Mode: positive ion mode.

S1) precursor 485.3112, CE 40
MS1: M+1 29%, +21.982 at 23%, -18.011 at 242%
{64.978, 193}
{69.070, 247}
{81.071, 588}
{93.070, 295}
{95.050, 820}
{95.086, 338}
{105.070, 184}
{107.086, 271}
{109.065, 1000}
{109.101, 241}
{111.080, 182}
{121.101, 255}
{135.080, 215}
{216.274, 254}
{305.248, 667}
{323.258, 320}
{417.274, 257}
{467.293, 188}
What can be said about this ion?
Ion formula C26H45O8+; adduct and structure open. RT = 6.0 min.
Annotated peaks: m/z 69.070 C5H9+; m/z 81.071 C6H9+; m/z 93.070 C7H9+; m/z 95.050 C6H7O+; m/z 95.086 C7H11+; m/z 105.070 C8H9+; m/z 107.086 C8H11+; m/z 109.065 C7H9O+; m/z 109.101 C8H13+; m/z 111.080 C7H11O+; m/z 121.101 C9H13+; m/z 135.080 C9H11O+; m/z 305.248 C20H33O2+; m/z 323.258 C20H35O3+

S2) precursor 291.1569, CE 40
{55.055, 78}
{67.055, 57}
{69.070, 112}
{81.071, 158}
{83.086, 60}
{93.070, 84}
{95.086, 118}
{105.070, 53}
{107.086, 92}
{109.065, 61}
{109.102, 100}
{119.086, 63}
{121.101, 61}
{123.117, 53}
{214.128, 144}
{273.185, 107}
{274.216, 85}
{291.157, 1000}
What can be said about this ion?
Likely formula C15H24O4 ([M+Na]+, ion C15H24NaO4+). RT = 6.0 min.
Annotated peaks: m/z 55.055 C4H7+; m/z 67.055 C5H7+; m/z 69.070 C5H9+; m/z 81.071 C6H9+; m/z 83.086 C6H11+; m/z 93.070 C7H9+; m/z 95.086 C7H11+; m/z 105.070 C8H9+; m/z 107.086 C8H11+; m/z 109.065 C7H9O+; m/z 109.102 C8H13+; m/z 119.086 C9H11+; m/z 121.101 C9H13+; m/z 123.117 C9H15+; m/z 291.157 C15H24NaO4+ precursor

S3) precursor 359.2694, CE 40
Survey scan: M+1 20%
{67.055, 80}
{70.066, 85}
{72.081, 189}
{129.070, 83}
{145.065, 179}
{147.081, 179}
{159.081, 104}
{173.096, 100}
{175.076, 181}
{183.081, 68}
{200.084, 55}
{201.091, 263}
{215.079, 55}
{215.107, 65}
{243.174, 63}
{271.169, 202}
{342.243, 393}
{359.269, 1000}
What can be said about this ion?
Best ion formula, uncertain: C22H35N2O2+. RT = 6.0 min.
Annotated peaks: m/z 67.055 C5H7+; m/z 70.066 C4H8N+; m/z 72.081 C4H10N+; m/z 129.070 C10H9+; m/z 145.065 C10H9O+; m/z 147.081 C10H11O+; m/z 159.081 C11H11O+; m/z 173.096 C12H13O+; m/z 175.076 C11H11O2+; m/z 183.081 C13H11O+; m/z 200.084 C13H12O2+•; m/z 201.091 C13H13O2+; m/z 215.107 C14H15O2+; m/z 243.174 C17H23O+; m/z 271.169 C18H23O2+; m/z 342.243 C22H32NO2+; m/z 359.269 C22H35N2O2+ precursor

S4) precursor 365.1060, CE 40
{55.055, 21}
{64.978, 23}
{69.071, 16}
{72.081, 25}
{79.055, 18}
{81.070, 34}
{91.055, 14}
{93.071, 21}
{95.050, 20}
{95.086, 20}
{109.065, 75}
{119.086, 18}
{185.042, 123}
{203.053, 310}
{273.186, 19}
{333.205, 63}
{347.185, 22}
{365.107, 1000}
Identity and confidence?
Likely formula C12H22O11 ([M+Na]+, ion C12H22NaO11+). RT = 6.0 min.
Ranked candidates for C12H22O11 [M+Na]+: OCC1OC(OC2(CO)OCC(O)C(O)C2O)C(O)C(O)C1O (7%); OCC1OC(OC2(O)COC(CO)C(O)C2O)C(O)C(O)C1O (7%); OCC(O)C1OC(OC2(CO)OC(CO)C(O)C2O)C(O)C1O (6%); other (80%)
Annotated peaks: m/z 55.055 C4H7+; m/z 69.071 C5H9+; m/z 79.055 C6H7+; m/z 81.070 C6H9+; m/z 91.055 C7H7+; m/z 93.071 C7H9+; m/z 95.050 C6H7O+; m/z 95.086 C7H11+; m/z 109.065 C7H9O+; m/z 119.086 C9H11+; m/z 185.042 C6H10NaO5+; m/z 203.053 C6H12NaO6+; m/z 365.107 C12H22NaO11+ precursor

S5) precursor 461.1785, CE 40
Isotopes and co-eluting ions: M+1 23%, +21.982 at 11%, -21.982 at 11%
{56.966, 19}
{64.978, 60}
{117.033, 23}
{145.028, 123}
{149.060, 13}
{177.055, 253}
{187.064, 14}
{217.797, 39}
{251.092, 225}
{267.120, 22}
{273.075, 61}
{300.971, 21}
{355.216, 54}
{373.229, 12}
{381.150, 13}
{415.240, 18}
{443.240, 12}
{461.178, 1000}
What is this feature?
Likely formula C22H30O9 ([M+Na]+, ion C22H30NaO9+). RT = 6.0 min.
Annotated peaks: m/z 117.033 C8H5O+; m/z 145.028 C9H5O2+; m/z 149.060 C9H9O2+; m/z 177.055 C10H9O3+; m/z 251.092 C13H15O5+; m/z 267.120 C12H20NaO5+; m/z 273.075 C13H14NaO5+; m/z 461.178 C22H30NaO9+ precursor

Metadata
Source: Triticum aestivum
MS platform: Thermo Q Exactive HF-X Orbitrap
Method: positive polarity, C18
Material: grain
Strain: Zhoumai 22
Extract: 80% methanol
This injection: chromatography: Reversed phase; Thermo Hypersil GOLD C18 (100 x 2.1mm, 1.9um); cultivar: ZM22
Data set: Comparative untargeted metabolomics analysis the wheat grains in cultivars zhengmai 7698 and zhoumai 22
